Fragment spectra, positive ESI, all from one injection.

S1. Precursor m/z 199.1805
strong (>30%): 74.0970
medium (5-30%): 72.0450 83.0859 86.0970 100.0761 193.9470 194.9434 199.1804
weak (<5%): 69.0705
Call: C11H23N2O+; most likely C11H22N2O as [M+H]+. No structure assigned. Class: Organic carbonic acids and derivatives. (p = 0.94). Elutes at 153 s.
Annotated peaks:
  199.1804 = precursor
  100.0761 = C5H10NO+ (loss of C6H13N)
  86.0970 = C5H12N+ (loss of C6H11NO)
  83.0859 = C6H11+ (loss of C5H12N2O)
  74.0970 = C4H12N+ (loss of C7H11NO)
  72.0450 = C3H6NO+ (loss of C8H17N)
  69.0705 = C5H9+ (loss of C6H14N2O)
Possible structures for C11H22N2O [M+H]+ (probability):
  3-cyclohexyl-1,1-diethylurea, CCN(CC)C(=O)NC1CCCCC1: 0.20
  not listed: 0.80

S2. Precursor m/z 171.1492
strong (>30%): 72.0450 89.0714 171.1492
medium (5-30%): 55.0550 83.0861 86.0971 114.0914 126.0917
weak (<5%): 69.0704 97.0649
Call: C9H19N2O+; most likely C9H18N2O as [M+H]+. No structure assigned. (p = 0.94). Elutes at 156 s.
Annotated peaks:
  171.1492 = precursor
  126.0917 = C7H12NO+ (loss of C2H7N)
  114.0914 = C6H12NO+ (loss of C3H7N)
  89.0714 = C3H9N2O+ (loss of C6H10)
  86.0971 = C5H12N+ (loss of C4H7NO)
  83.0861 = C6H11+ (loss of C3H8N2O)
  72.0450 = C3H6NO+ (loss of C6H13N)
  55.0550 = C4H7+ (loss of C5H12N2O)
Possible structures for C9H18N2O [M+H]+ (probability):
  3-Cyclohexyl-1,1-dimethylurea, CN(C)C(=O)NC1CCCCC1: 0.38
  not listed: 0.62

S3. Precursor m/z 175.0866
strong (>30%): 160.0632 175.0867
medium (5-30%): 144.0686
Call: C10H11N2O+; most likely C10H10N2O as [M+H]+. No structure assigned. Class: Quinolines and derivatives. (p = 0.98). Elutes at 158 s.
Annotated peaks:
  175.0867 = precursor
  160.0632 = C9H8N2O+•
  144.0686 = C9H8N2+•
Possible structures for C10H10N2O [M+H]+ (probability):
  6-methoxyquinolin-8-amine, COc1cc(N)c2ncccc2c1: 0.21
  not listed: 0.79

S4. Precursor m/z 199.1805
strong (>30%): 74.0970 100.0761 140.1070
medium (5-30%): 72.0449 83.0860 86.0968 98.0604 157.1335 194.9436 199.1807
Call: C11H23N2O+; most likely C11H22N2O as [M+H]+. No structure assigned. Class: Organic carbonic acids and derivatives. (p = 0.89). Elutes at 159 s.
Annotated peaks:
  199.1807 = precursor
  157.1335 = C8H17N2O+ (loss of C3H6)
  140.1070 = C8H14NO+ (loss of C3H9N)
  100.0761 = C5H10NO+ (loss of C6H13N)
  98.0604 = C5H8NO+ (loss of C6H15N)
  86.0968 = C5H12N+ (loss of C6H11NO)
  83.0860 = C6H11+ (loss of C5H12N2O)
  74.0970 = C4H12N+ (loss of C7H11NO)
  72.0449 = C3H6NO+ (loss of C8H17N)
Possible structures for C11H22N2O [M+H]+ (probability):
  3-cyclohexyl-1,1-diethylurea, CCN(CC)C(=O)NC1CCCCC1: 0.20
  not listed: 0.80

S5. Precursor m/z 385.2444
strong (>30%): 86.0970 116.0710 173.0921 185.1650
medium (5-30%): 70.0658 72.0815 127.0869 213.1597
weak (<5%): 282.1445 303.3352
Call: C18H33N4O5+; most likely C18H32N4O5 as [M+H]+. No structure assigned. Class: Polypeptides. (p = 0.98). Elutes at 159 s.
Annotated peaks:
  213.1597 = C11H21N2O2+ (loss of C7H12N2O3)
  185.1650 = C10H21N2O+
  173.0921 = C7H13N2O3+
  127.0869 = C6H11N2O+
  116.0710 = C5H10NO2+
  86.0970 = C5H12N+
  72.0815 = C4H10N+
  70.0658 = C4H8N+

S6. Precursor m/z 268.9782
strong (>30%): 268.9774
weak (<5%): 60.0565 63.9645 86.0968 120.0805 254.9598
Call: No annotation. Elutes at 160 s.

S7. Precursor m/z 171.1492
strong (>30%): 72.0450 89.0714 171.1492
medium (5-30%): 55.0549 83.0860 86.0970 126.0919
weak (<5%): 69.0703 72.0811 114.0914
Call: C9H19N2O+; most likely C9H18N2O as [M+H]+. No structure assigned. (p = 0.94). Elutes at 162 s.
Annotated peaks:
  171.1492 = precursor
  126.0919 = C7H12NO+ (loss of C2H7N)
  114.0914 = C6H12NO+ (loss of C3H7N)
  89.0714 = C3H9N2O+ (loss of C6H10)
  86.0970 = C5H12N+ (loss of C4H7NO)
  83.0860 = C6H11+ (loss of C3H8N2O)
  72.0450 = C3H6NO+ (loss of C6H13N)
  55.0549 = C4H7+ (loss of C5H12N2O)
Possible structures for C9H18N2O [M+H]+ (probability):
  3-Cyclohexyl-1,1-dimethylurea, CN(C)C(=O)NC1CCCCC1: 0.38
  not listed: 0.62

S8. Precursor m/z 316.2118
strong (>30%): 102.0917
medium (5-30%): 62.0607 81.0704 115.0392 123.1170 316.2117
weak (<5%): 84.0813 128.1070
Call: C16H30NO5+; most likely C16H29NO5 as [M+H]+. No structure assigned. Class: Fatty Acyls. (p = 0.91). Elutes at 163 s.
Annotated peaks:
  316.2117 = precursor
  123.1170 = C9H15+ (loss of C7H15NO5)
  115.0392 = C5H7O3+
  102.0917 = C5H12NO+
  81.0704 = C6H9+
  62.0607 = C2H8NO+
Possible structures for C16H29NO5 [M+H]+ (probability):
  COC(=O)CCC(=O)OCCN1C(C)(C)CC(O)CC1(C)C: 0.11
  CC1(C)CC(OC(=O)CCCC(=O)O)CC(C)(C)N1CCO (in silico): 0.03
  COC(=O)CCC(=O)OC1CC(C)(C)N(CCO)C(C)(C)C1 (in silico): 0.03
  not listed: 0.83

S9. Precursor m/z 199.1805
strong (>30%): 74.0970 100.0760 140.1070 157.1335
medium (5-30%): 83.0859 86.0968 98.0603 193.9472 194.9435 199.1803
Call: C11H23N2O+; most likely C11H22N2O as [M+H]+. No structure assigned. (p = 0.98). Elutes at 164 s.
Annotated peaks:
  199.1803 = precursor
  157.1335 = C8H17N2O+ (loss of C3H6)
  140.1070 = C8H14NO+ (loss of C3H9N)
  100.0760 = C5H10NO+ (loss of C6H13N)
  98.0603 = C5H8NO+ (loss of C6H15N)
  86.0968 = C5H12N+ (loss of C6H11NO)
  83.0859 = C6H11+ (loss of C5H12N2O)
  74.0970 = C4H12N+ (loss of C7H11NO)
Possible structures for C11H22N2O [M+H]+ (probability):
  3-cyclohexyl-1,1-diethylurea, CCN(CC)C(=O)NC1CCCCC1: 0.44
  not listed: 0.56

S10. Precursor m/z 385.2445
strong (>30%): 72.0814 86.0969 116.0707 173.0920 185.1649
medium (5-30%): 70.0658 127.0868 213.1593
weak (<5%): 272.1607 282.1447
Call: C18H33N4O5+; most likely C18H32N4O5 as [M+H]+. No structure assigned. Class: Polypeptides. (p = 0.99). Elutes at 165 s.
Annotated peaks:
  282.1447 = C13H20N3O4+ (loss of C5H13NO)
  213.1593 = C11H21N2O2+ (loss of C7H12N2O3)
  185.1649 = C10H21N2O+
  173.0920 = C7H13N2O3+
  127.0868 = C6H11N2O+
  116.0707 = C5H10NO2+
  86.0969 = C5H12N+
  72.0814 = C4H10N+
  70.0658 = C4H8N+

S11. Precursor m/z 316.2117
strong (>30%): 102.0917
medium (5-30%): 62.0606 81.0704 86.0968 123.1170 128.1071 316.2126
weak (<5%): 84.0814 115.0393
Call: C16H30NO5+; most likely C16H29NO5 as [M+H]+. No structure assigned. Class: Fatty Acyls. (p = 0.97). Elutes at 169 s.
Annotated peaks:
  316.2126 = precursor
  128.1071 = C7H14NO+ (loss of C9H16O4)
  123.1170 = C9H15+ (loss of C7H15NO5)
  102.0917 = C5H12NO+
  86.0968 = C5H12N+
  84.0814 = C5H10N+
  81.0704 = C6H9+
  62.0606 = C2H8NO+
Possible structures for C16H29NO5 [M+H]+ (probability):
  COC(=O)CCC(=O)OCCN1C(C)(C)CC(O)CC1(C)C: 0.10
  CC1(C)CC(OC(=O)CCCC(=O)O)CC(C)(C)N1CCO (in silico): 0.04
  COC(=O)CCC(=O)OC1CC(C)(C)N(CCO)C(C)(C)C1 (in silico): 0.04
  not listed: 0.82

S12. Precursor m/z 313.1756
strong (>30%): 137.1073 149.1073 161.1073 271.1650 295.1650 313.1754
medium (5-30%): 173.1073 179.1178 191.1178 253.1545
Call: C15H25N2O5+; most likely C15H24N2O5 as [M+H]+. No structure assigned. Class: Benzene and substituted derivatives. (p = 0.99). Elutes at 170 s.
Annotated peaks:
  313.1754 = precursor
  295.1650 = C15H23N2O4+ (loss of H2O)
  271.1650 = C13H23N2O4+ (loss of C2H2O)
  253.1545 = C13H21N2O3+ (loss of C2H4O2)
  191.1178 = C11H15N2O+ (loss of C4H10O4)
  179.1178 = C10H15N2O+ (loss of C5H10O4)
  161.1073 = C10H13N2+ (loss of C5H12O5)
  149.1073 = C9H13N2+ (loss of C6H12O5)
  137.1073 = C8H13N2+ (loss of C7H12O5)
Possible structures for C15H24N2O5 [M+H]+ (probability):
  CC(=O)Nc1cc(C)c(C)cc1NCC(O)C(O)C(O)CO (in silico): 0.21
  not listed: 0.79

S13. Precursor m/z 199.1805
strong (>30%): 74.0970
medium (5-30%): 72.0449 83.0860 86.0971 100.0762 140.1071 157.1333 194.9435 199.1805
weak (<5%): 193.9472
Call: C11H23N2O+; most likely C11H22N2O as [M+H]+. No structure assigned. Class: Organic carbonic acids and derivatives. (p = 0.93). Elutes at 170 s.
Annotated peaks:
  199.1805 = precursor
  157.1333 = C8H17N2O+ (loss of C3H6)
  140.1071 = C8H14NO+ (loss of C3H9N)
  100.0762 = C5H10NO+ (loss of C6H13N)
  86.0971 = C5H12N+ (loss of C6H11NO)
  83.0860 = C6H11+ (loss of C5H12N2O)
  74.0970 = C4H12N+ (loss of C7H11NO)
  72.0449 = C3H6NO+ (loss of C8H17N)
Possible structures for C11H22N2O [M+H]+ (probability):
  3-cyclohexyl-1,1-diethylurea, CCN(CC)C(=O)NC1CCCCC1: 0.20
  not listed: 0.80

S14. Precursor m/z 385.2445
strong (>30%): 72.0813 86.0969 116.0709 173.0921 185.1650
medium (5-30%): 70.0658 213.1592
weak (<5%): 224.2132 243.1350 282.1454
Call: C18H33N4O5+; most likely C18H32N4O5 as [M+H]+. No structure assigned. Class: Polypeptides. (p = 0.98). Elutes at 171 s.
Annotated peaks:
  282.1454 = C13H20N3O4+ (loss of C5H13NO)
  243.1350 = C11H19N2O4+ (loss of C7H14N2O)
  185.1650 = C10H21N2O+
  173.0921 = C7H13N2O3+
  116.0709 = C5H10NO2+
  86.0969 = C5H12N+
  72.0813 = C4H10N+
  70.0658 = C4H8N+

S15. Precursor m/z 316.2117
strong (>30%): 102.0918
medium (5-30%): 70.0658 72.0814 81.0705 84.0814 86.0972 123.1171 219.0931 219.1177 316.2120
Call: C16H30NO5+; most likely C16H29NO5 as [M+H]+. No structure assigned. Class: Fatty Acyls. (p = 0.95). Elutes at 174 s.
Annotated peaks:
  316.2120 = precursor
  123.1171 = C9H15+ (loss of C7H15NO5)
  102.0918 = C5H12NO+
  86.0972 = C5H12N+
  84.0814 = C5H10N+
  81.0705 = C6H9+
  72.0814 = C4H10N+
  70.0658 = C4H8N+
Possible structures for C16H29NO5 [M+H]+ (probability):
  COC(=O)CCC(=O)OCCN1C(C)(C)CC(O)CC1(C)C: 0.10
  CC1(C)CC(OC(=O)CCCC(=O)O)CC(C)(C)N1CCO (in silico): 0.04
  COC(=O)CCC(=O)OC1CC(C)(C)N(CCO)C(C)(C)C1 (in silico): 0.04
  not listed: 0.82

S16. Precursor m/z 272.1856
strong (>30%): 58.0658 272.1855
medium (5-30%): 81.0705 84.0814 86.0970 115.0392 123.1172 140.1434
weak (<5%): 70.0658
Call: C14H26NO4+; most likely C14H25NO4 as [M+H]+. No structure assigned. Class: Fatty Acyls. (p = 0.98). Elutes at 176 s.
Annotated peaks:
  272.1855 = precursor
  140.1434 = C9H18N+ (loss of C5H8O4)
  123.1172 = C9H15+ (loss of C5H11NO4)
  115.0392 = C5H7O3+ (loss of C9H19NO)
  86.0970 = C5H12N+ (loss of C9H14O4)
  84.0814 = C5H10N+ (loss of C9H16O4)
  81.0705 = C6H9+ (loss of C8H17NO4)
  58.0658 = C3H8N+
Possible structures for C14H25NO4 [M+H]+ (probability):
  COC(=O)CCC(=O)OC1CC(C)(C)NC(C)(C)C1: 0.25
  CC1(C)CC(OC(=O)CCCC(=O)O)CC(C)(C)N1: 0.23
  CC(CC(=O)OC1CC(C)(C)NC(C)(C)C1)C(=O)O: 0.04
  not listed: 0.48

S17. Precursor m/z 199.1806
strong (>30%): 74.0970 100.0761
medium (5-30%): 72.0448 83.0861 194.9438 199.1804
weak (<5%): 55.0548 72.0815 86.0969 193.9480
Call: C11H23N2O+; most likely C11H22N2O as [M+H]+. No structure assigned. Class: Organic carbonic acids and derivatives. (p = 0.94). Elutes at 176 s.
Annotated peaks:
  199.1804 = precursor
  100.0761 = C5H10NO+ (loss of C6H13N)
  86.0969 = C5H12N+ (loss of C6H11NO)
  83.0861 = C6H11+ (loss of C5H12N2O)
  74.0970 = C4H12N+ (loss of C7H11NO)
  72.0448 = C3H6NO+ (loss of C8H17N)
Possible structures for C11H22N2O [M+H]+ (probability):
  3-cyclohexyl-1,1-diethylurea, CCN(CC)C(=O)NC1CCCCC1: 0.20
  not listed: 0.80

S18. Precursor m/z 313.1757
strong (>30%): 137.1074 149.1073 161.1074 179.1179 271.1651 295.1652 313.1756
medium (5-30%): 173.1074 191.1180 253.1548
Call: C15H25N2O5+; most likely C15H24N2O5 as [M+H]+. No structure assigned. Class: Benzene and substituted derivatives. (p = 0.99). Elutes at 180 s.
Annotated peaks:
  313.1756 = precursor
  295.1652 = C15H23N2O4+ (loss of H2O)
  271.1651 = C13H23N2O4+ (loss of C2H2O)
  253.1548 = C13H21N2O3+ (loss of C2H4O2)
  191.1180 = C11H15N2O+ (loss of C4H10O4)
  179.1179 = C10H15N2O+ (loss of C5H10O4)
  161.1074 = C10H13N2+ (loss of C5H12O5)
  149.1073 = C9H13N2+ (loss of C6H12O5)
  137.1074 = C8H13N2+ (loss of C7H12O5)
Possible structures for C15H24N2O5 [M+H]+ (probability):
  CC(=O)Nc1cc(C)c(C)cc1NCC(O)C(O)C(O)CO (in silico): 0.21
  not listed: 0.79

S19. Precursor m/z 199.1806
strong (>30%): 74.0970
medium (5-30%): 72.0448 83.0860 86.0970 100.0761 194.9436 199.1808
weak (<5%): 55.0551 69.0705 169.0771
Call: C11H23N2O+; most likely C11H22N2O as [M+H]+. No structure assigned. (p = 0.94). Elutes at 182 s.
Annotated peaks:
  199.1808 = precursor
  100.0761 = C5H10NO+ (loss of C6H13N)
  86.0970 = C5H12N+ (loss of C6H11NO)
  83.0860 = C6H11+ (loss of C5H12N2O)
  74.0970 = C4H12N+ (loss of C7H11NO)
  72.0448 = C3H6NO+ (loss of C8H17N)
Possible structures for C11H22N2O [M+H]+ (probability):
  3-cyclohexyl-1,1-diethylurea, CCN(CC)C(=O)NC1CCCCC1: 0.20
  not listed: 0.80

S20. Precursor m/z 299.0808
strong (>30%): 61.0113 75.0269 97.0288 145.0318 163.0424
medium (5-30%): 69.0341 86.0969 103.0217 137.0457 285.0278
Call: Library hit: 5'-Methylthioinosine; C11H14N4O4S; [M+H]+; CSCC1OC(n2cnc3c(=O)nc[nH]c32)C(O)C1O. Belongs to Nucleosides, nucleotides, and analogues > 5-deoxyribonucleosides. Elutes at 184 s.
Annotated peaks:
  163.0424 = C6H11O3S+ (*C1OC(CSC)C(O)C1O)
  145.0318 = C6H9O2S+ (loss of C5H6N4O2)
  137.0457 = C5H5N4O+ (*n1cnc2c(=O)nc[nH]c21)
  103.0217 = C4H7OS+ (loss of C7H8N4O3)
  97.0288 = C5H5O2+
  75.0269 = C3H7S+
  69.0341 = C4H5O+
  61.0113 = C2H5S+

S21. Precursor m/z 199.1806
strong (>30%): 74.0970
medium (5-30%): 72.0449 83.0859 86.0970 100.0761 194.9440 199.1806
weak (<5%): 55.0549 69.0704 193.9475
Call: Composition C11H23N2O+; not identified further. Class: Organic carbonic acids and derivatives. (p = 1.00). Elutes at 191 s.
Annotated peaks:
  199.1806 = precursor
  100.0761 = C5H10NO+ (loss of C6H13N)
  86.0970 = C5H12N+ (loss of C6H11NO)
  83.0859 = C6H11+ (loss of C5H12N2O)
  74.0970 = C4H12N+ (loss of C7H11NO)
  72.0449 = C3H6NO+ (loss of C8H17N)
  69.0704 = C5H9+ (loss of C6H14N2O)

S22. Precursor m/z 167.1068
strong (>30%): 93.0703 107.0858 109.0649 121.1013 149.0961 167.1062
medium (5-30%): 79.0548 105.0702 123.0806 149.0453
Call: C10H15O2+; most likely C10H14O2 as [M+H]+. No structure assigned. (p = 0.91). Elutes at 203 s.
Annotated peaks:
  167.1062 = precursor
  149.0961 = C10H13O+ (loss of H2O)
  123.0806 = C8H11O+ (loss of C2H4O)
  121.1013 = C9H13+ (loss of CH2O2)
  109.0649 = C7H9O+ (loss of C3H6O)
  107.0858 = C8H11+ (loss of C2H4O2)
  105.0702 = C8H9+ (loss of C2H6O2)
  93.0703 = C7H9+ (loss of C3H6O2)
  79.0548 = C6H7+ (loss of C4H8O2)

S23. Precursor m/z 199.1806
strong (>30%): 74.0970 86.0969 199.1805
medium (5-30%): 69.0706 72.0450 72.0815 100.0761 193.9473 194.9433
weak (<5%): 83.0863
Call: C11H23N2O+; most likely C11H22N2O as [M+H]+. No structure assigned. Class: Organic carbonic acids and derivatives. (p = 0.91). Elutes at 204 s.
Annotated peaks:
  199.1805 = precursor
  100.0761 = C5H10NO+ (loss of C6H13N)
  86.0969 = C5H12N+ (loss of C6H11NO)
  83.0863 = C6H11+ (loss of C5H12N2O)
  74.0970 = C4H12N+ (loss of C7H11NO)
  72.0815 = C4H10N+ (loss of C7H13NO)
  72.0450 = C3H6NO+ (loss of C8H17N)
  69.0706 = C5H9+ (loss of C6H14N2O)
Possible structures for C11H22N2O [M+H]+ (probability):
  3-cyclohexyl-1,1-diethylurea, CCN(CC)C(=O)NC1CCCCC1: 0.20
  not listed: 0.80

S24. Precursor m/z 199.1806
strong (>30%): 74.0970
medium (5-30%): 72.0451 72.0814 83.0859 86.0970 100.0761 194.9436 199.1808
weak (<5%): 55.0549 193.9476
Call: Composition C11H23N2O+; not identified further. (p = 1.00). Elutes at 209 s.
Annotated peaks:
  199.1808 = precursor
  100.0761 = C5H10NO+ (loss of C6H13N)
  86.0970 = C5H12N+ (loss of C6H11NO)
  83.0859 = C6H11+ (loss of C5H12N2O)
  74.0970 = C4H12N+ (loss of C7H11NO)
  72.0814 = C4H10N+ (loss of C7H13NO)
  72.0451 = C3H6NO+ (loss of C8H17N)

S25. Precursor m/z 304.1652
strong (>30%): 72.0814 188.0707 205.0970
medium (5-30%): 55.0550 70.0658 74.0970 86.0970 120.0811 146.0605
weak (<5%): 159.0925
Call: Neutral formula C16H21N3O3 ([M+H]+); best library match Val-trp, SMILES c1(CC(NC(=O)C(N)C(C)C)C(=O)O)c[nH]c2ccccc12. (Organic acids and derivatives > Carboxylic acids and derivatives). Elutes at 219 s.
Annotated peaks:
  205.0970 = C11H13N2O2+ (*NC(Cc1c[nH]c2ccccc12)C(=O)O)
  188.0707 = C11H10NO2+ (*C(Cc1c[nH]c2ccccc12)C(=O)O)
  159.0925 = C10H11N2+ tryptophan immonium
  146.0605 = C9H8NO+ (loss of C7H14N2O2)
  120.0811 = C8H10N+ (loss of C8H12N2O3)
  86.0970 = C5H12N+
  72.0814 = C4H10N+ valine immonium
  70.0658 = C4H8N+
  55.0550 = C4H7+

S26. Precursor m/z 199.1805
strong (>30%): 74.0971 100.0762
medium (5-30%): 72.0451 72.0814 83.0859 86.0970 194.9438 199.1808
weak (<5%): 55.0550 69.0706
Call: Composition C11H23N2O+; not identified further. Class: Organic carbonic acids and derivatives. (p = 1.00). Elutes at 225 s.
Annotated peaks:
  199.1808 = precursor
  100.0762 = C5H10NO+ (loss of C6H13N)
  86.0970 = C5H12N+ (loss of C6H11NO)
  83.0859 = C6H11+ (loss of C5H12N2O)
  74.0971 = C4H12N+ (loss of C7H11NO)
  72.0814 = C4H10N+ (loss of C7H13NO)
  72.0451 = C3H6NO+ (loss of C8H17N)

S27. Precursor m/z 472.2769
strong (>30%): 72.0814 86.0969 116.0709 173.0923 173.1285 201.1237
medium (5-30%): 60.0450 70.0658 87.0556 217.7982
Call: C21H38N5O7+; most likely C21H37N5O7 as [M+H]+. No structure assigned. (p = 0.99). Elutes at 227 s.
Annotated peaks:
  201.1237 = C9H17N2O3+
  173.1285 = C8H17N2O2+
  173.0923 = C7H13N2O3+
  116.0709 = C5H10NO2+
  87.0556 = C3H7N2O+
  86.0969 = C5H12N+
  72.0814 = C4H10N+
  70.0658 = C4H8N+
  60.0450 = C2H6NO+
Possible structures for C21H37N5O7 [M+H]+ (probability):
  CC(C)CC(NC(=O)C(N)CO)C(=O)NC(C(=O)NCC(=O)N1CCCC1C(=O)O)C(C)C (in silico): 0.12
  not listed: 0.88

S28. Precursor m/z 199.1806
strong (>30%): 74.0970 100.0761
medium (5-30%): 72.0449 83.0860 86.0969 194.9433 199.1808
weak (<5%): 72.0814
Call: Composition C11H23N2O+; not identified further. Class: Organic carbonic acids and derivatives. (p = 1.00). Elutes at 230 s.
Annotated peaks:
  199.1808 = precursor
  100.0761 = C5H10NO+ (loss of C6H13N)
  86.0969 = C5H12N+ (loss of C6H11NO)
  83.0860 = C6H11+ (loss of C5H12N2O)
  74.0970 = C4H12N+ (loss of C7H11NO)
  72.0449 = C3H6NO+ (loss of C8H17N)

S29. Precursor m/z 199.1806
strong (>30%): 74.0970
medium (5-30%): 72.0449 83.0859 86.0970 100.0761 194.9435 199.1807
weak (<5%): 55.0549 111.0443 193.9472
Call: C11H23N2O+; most likely C11H22N2O as [M+H]+. No structure assigned. Class: Organic carbonic acids and derivatives. (p = 0.94). Elutes at 236 s.
Annotated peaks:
  199.1807 = precursor
  100.0761 = C5H10NO+ (loss of C6H13N)
  86.0970 = C5H12N+ (loss of C6H11NO)
  83.0859 = C6H11+ (loss of C5H12N2O)
  74.0970 = C4H12N+ (loss of C7H11NO)
  72.0449 = C3H6NO+ (loss of C8H17N)
Possible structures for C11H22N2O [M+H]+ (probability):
  3-cyclohexyl-1,1-diethylurea, CCN(CC)C(=O)NC1CCCCC1: 0.20
  not listed: 0.80

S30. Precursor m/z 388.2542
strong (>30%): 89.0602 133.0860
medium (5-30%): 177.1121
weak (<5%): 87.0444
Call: Best structure, with high confidence: Octaethylene glycol, OCCOCCOCCOCCOCCOCCOCCOCCO (C16H34O9, [M+NH4]+). Class: Organooxygen compounds. (p = 0.91). Elutes at 241 s.
Annotated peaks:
  177.1121 = C8H17O4+ (*CCOCCOCCOCCO)
  133.0860 = C6H13O3+ (*CCOCCOCCO)
  89.0602 = C4H9O2+ (*CCOCCO)
Possible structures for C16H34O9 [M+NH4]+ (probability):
  Octaethylene glycol, OCCOCCOCCOCCOCCOCCOCCOCCO: 0.91
  not listed: 0.09

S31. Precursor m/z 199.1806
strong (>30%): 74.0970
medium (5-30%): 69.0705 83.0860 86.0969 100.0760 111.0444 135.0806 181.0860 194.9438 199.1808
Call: C11H23N2O+; most likely C11H22N2O as [M+H]+. No structure assigned. Class: Organic carbonic acids and derivatives. (p = 0.92). Elutes at 242 s.
Annotated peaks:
  199.1808 = precursor
  100.0760 = C5H10NO+ (loss of C6H13N)
  86.0969 = C5H12N+ (loss of C6H11NO)
  83.0860 = C6H11+ (loss of C5H12N2O)
  74.0970 = C4H12N+ (loss of C7H11NO)
  69.0705 = C5H9+ (loss of C6H14N2O)
Possible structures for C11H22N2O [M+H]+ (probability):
  3-cyclohexyl-1,1-diethylurea, CCN(CC)C(=O)NC1CCCCC1: 0.20
  not listed: 0.80

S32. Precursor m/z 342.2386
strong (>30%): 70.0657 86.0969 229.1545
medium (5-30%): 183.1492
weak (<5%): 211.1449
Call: Neutral formula C17H31N3O4 ([M+H]+); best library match diprotin A, SMILES CCC(C)C(N)C(=O)N1CCCC1C(=O)NC(C(=O)O)C(C)CC. Isomers are not excluded. Elutes at 244 s.
Annotated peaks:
  229.1545 = C11H21N2O3+ (loss of C6H11NO)
  211.1449 = C11H19N2O2+ (loss of C6H13NO2)
  183.1492 = C10H19N2O+ (loss of C7H13NO3)
  86.0969 = C5H12N+
  70.0657 = C4H8N+

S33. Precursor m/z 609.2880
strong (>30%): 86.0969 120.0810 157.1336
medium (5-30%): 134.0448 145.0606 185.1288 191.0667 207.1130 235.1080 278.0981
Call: No annotation. Elutes at 246 s.

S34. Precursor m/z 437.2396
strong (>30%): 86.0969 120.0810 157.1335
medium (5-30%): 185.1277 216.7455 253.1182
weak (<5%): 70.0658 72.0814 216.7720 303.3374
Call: C21H33N4O6+; most likely C21H32N4O6 as [M+H]+. No structure assigned. Class: Polypeptides. (p = 0.98). Elutes at 249 s.
Annotated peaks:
  253.1182 = C12H17N2O4+ (loss of C9H16N2O2)
  157.1335 = C8H17N2O+
  120.0810 = C8H10N+
  86.0969 = C5H12N+

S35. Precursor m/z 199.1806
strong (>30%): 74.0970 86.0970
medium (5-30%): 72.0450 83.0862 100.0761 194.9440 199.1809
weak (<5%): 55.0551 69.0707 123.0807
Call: Composition C11H23N2O+; not identified further. Class: Organic carbonic acids and derivatives. (p = 1.00). Elutes at 249 s.
Annotated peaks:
  199.1809 = precursor
  100.0761 = C5H10NO+ (loss of C6H13N)
  86.0970 = C5H12N+ (loss of C6H11NO)
  83.0862 = C6H11+ (loss of C5H12N2O)
  74.0970 = C4H12N+ (loss of C7H11NO)
  72.0450 = C3H6NO+ (loss of C8H17N)
  69.0707 = C5H9+ (loss of C6H14N2O)
  55.0551 = C4H7+ (loss of C7H16N2O)

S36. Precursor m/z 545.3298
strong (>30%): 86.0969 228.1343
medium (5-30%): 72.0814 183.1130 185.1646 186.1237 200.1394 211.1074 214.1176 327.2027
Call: C24H45N6O8+; most likely C24H44N6O8 as [M+H]+. No structure assigned. (p = 0.99). Elutes at 250 s.
Annotated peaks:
  228.1343 = C10H18N3O3+
  211.1074 = C10H15N2O3+
  200.1394 = C9H18N3O2+
  186.1237 = C8H16N3O2+
  185.1646 = C10H21N2O+
  183.1130 = C9H15N2O2+
  86.0969 = C5H12N+
  72.0814 = C4H10N+

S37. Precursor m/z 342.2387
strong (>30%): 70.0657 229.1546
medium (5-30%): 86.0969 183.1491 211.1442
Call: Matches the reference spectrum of diprotin A. Formula C17H31N3O4, ion [M+H]+, structure CCC(C)C(N)C(=O)N1CCCC1C(=O)NC(C(=O)O)C(C)CC. Isomers are not excluded. Elutes at 253 s.
Annotated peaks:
  229.1546 = C11H21N2O3+ (loss of C6H11NO)
  211.1442 = C11H19N2O2+ (loss of C6H13NO2)
  183.1491 = C10H19N2O+ (loss of C7H13NO3)
  86.0969 = C5H12N+
  70.0657 = C4H8N+

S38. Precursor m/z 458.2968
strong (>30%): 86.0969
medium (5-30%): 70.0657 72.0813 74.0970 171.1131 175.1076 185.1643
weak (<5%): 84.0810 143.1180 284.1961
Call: C21H40N5O6+; most likely C21H39N5O6 as [M+H]+. No structure assigned. (p = 0.96). Elutes at 254 s.
Annotated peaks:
  175.1076 = C7H15N2O3+
  171.1131 = C8H15N2O2+
  143.1180 = C7H15N2O+
  86.0969 = C5H12N+
  74.0970 = C4H12N+
  72.0813 = C4H10N+
  70.0657 = C4H8N+

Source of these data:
Organism: Tolypothrix tenuis SAG 94.79
Acquired on: Q Exactive HF
Run details: setting: shaking flask culture; extract: solid phase extraction; material: culture supernatant
Title: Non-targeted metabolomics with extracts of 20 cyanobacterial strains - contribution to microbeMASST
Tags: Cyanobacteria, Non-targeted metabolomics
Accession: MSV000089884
